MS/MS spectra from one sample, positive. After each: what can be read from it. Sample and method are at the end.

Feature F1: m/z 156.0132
92.0504  1000 C6H6N+ loss of O2S
108.0456  476 C6H6NO+ loss of OS
80.0507  202 C5H6N+ loss of CO2S
153.9887  134
84.9641  130
133.9741  116
141.0561  106
131.9798  99
146.9988  79
81.0697  75
85.0145  38
Composition C6H6NO2S+; not identified further. (p = 1.00). Retention time: 144 s.
Ranked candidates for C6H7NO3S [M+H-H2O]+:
  Sulfanilic acid, Nc1ccc(S(=O)(=O)O)cc1: 0.30
  Aniline-2-sulfonic acid, Nc1ccccc1S(=O)(=O)O: 0.30
  none of these: 0.40

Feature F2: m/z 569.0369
92.0516  1000 C3H10NS+
108.0464  781
156.0132  659
285.0219  433
110.0629  191
287.0197  139
130.0197  77
109.0497  77
93.0539  72
120.0574  66
80.0520  59
157.0162  51
286.0229  37
132.0151  35
158.0097  30
86.0973  30
Composition C20H19Cl2N8O4S2+; not identified further. (p = 0.98). Retention time: 147 s.
Ranked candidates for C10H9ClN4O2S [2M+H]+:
  Sulfachloropyridazine, Nc1ccc(S(=O)(=O)Nc2ccc(Cl)nn2)cc1: 0.30
  Sulfaclozine, Nc1ccc(S(=O)(=O)Nc2cncc(Cl)n2)cc1: 0.12
  none of these: 0.58

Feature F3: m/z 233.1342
91.0560  1000 C7H7+
218.1116  792
203.0880  774 C16H11+ loss of C2H6
191.0873  428 C15H11+ loss of C3H6
217.1046  422
233.1351  401 C18H17+ (precursor)
178.0779  370
204.0931  350
202.0804  222
117.0716  181 C9H9+
205.1019  176 C16H13+ loss of C2H4
129.0740  151
219.1157  141
128.0651  134
115.0573  120
105.0456  117
190.0822  117
141.0705  112 C11H9+ loss of C7H8
155.0840  112 C12H11+ loss of C6H6
192.0877  109
105.0695  108 C8H9+
165.0723  83
103.0545  82 C8H7+
189.0714  79 C15H9+ loss of C3H8
79.0558  76 C6H7+
179.0874  75 C14H11+ loss of C4H6
127.0563  68
153.0675  61
Composition C18H17+; not identified further. Class: Dibenzocycloheptenes. (p = 1.00). Retention time: 154 s.

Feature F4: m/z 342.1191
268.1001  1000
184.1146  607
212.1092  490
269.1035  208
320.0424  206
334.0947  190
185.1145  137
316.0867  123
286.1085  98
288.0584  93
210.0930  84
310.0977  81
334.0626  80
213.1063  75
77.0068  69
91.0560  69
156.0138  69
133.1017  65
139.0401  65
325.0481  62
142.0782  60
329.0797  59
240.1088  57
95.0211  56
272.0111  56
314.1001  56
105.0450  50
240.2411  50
No confident match or formula. Retention time: 171 s.

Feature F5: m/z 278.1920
105.0716  1000 C8H9+
91.0567  694
191.0894  596
203.0864  558
117.0707  464 C9H9+
217.1047  357
218.1093  335
233.1328  335 C18H17+ loss of C2H7N
204.0917  330
278.1915  328 C20H24N+ (precursor)
205.1029  326 C16H13+ loss of C4H11N
179.0871  317 C14H11+ loss of C6H13N
124.0885  248
115.0590  237
155.0881  234
178.0807  234
104.9939  145
219.1154  132
130.0768  125
79.0560  121 C6H7+
95.0860  112 C7H11+
147.1185  109 C11H15+
103.0566  103
194.1068  100
92.0603  96
189.0642  96
125.0958  87
123.0828  85
Composition C20H24N+; not identified further. (p = 1.00). Retention time: 186 s.

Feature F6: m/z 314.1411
268.0997  1000 C16H14NO3+ loss of C2H6O
184.1142  574 C13H14N+
212.1097  458
185.1183  90
286.1080  87 C16H16NO4+ loss of C2H4
212.0713  56 C13H10NO2+
269.1003  52
314.1385  47 C18H20NO4+ (precursor)
312.1285  37
95.0884  37
125.0623  34
153.0749  32
156.0858  32
149.0444  32
179.0909  32
93.0721  31
[M+H]+ of C18H19NO4: Coumarin 314, CCOC(=O)c1cc2cc3c4c(c2oc1=O)CCCN4CCC3. (p = 0.91). Retention time: 203 s.
Ranked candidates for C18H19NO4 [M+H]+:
  Coumarin 314, CCOC(=O)c1cc2cc3c4c(c2oc1=O)CCCN4CCC3: 0.91
  none of these: 0.09

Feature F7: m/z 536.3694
395.3497  1000 C25H47O3+
396.3558  348
95.0857  184 C7H11+
81.0710  180 C6H9+
93.0704  119 C7H9+
98.9861  112
83.0860  103 C6H11+
99.0443  96 C5H7O2+
191.1860  92
364.3530  90
85.1021  88 C6H13+
116.0270  86
132.0932  83
91.0570  81
109.1053  81
111.0889  79
252.2806  77
121.1075  76
181.0458  76
86.0964  74
254.1871  74 C11H29NO3P+
153.1301  68
155.0093  68 C3H8O5P+
456.8122  67
116.9947  63
153.0933  63
113.0948  61 C7H13O+
112.0921  59
Lipid: LPE 22:1 (C27H54NO7P, [M+H]+). Double-bond position and branching are not determined. Retention time: 213 s.

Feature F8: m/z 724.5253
184.0752  1000
86.0979  296 C5H12N+
125.0010  227
81.0729  113
185.0770  108
95.0870  78 C7H11+
361.2749  74
79.0561  55 C6H7+
93.0708  53 C7H9+
339.2879  38
83.0863  38
91.0562  37
105.0713  33
363.2895  31
Composition C39H76NNaO7P+; not identified further. This ion alone may not settle the call. (p = 0.93). Retention time: 324 s.

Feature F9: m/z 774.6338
184.0752  1000
86.0983  216 C5H12N+
125.0017  196
185.0780  52
Level 3: PC O-36:1 | C44H88NO7P | [M+H]+. Retention time: 337 s.

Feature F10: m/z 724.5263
184.0759  1000 C12H10NO+
86.0987  385
125.0011  228
81.0718  180
95.0874  149 C7H11+
185.0780  127
79.0571  116
91.0557  97 C7H7+
337.2760  94 C21H37O3+
109.1033  80
361.2731  80
339.2916  80 C21H39O3+
266.2888  79
93.0719  69
364.2640  64
98.9870  61
121.1024  57 C9H13+
107.0851  48 C8H11+
119.0859  44 C9H11+
97.1029  43 C7H13+
83.0868  41 C6H11+
186.0811  41
97.0661  41 C6H9O+
98.0626  37
340.2911  33
306.2835  31
Composition C39H76NNaO7P+; not identified further. This ion alone may not settle the call. (p = 0.93). Retention time: 370 s.

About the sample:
MS platform: maXis
Run type: blank
Data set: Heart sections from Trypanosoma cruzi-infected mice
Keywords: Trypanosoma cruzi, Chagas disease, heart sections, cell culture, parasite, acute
